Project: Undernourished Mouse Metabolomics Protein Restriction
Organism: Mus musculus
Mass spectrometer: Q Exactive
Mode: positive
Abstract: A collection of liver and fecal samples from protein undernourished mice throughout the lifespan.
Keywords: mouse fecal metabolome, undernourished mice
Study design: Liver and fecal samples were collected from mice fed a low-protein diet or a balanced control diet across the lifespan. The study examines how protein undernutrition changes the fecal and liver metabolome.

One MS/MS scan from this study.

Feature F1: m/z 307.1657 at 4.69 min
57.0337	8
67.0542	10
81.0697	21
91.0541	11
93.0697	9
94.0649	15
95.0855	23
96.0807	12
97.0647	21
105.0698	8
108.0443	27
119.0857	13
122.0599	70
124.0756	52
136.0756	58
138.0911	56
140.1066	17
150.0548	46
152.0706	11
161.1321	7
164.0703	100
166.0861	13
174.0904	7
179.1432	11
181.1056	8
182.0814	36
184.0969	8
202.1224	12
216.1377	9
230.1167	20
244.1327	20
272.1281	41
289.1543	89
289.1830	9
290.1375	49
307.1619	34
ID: Main product ions: 289.1543 C16H21N2O3+, 164.0703 C9H10NO2+, 136.0756 C8H10NO+, 122.0599 C7H8NO+. Best ion formula, uncertain: C16H23N2O4+.
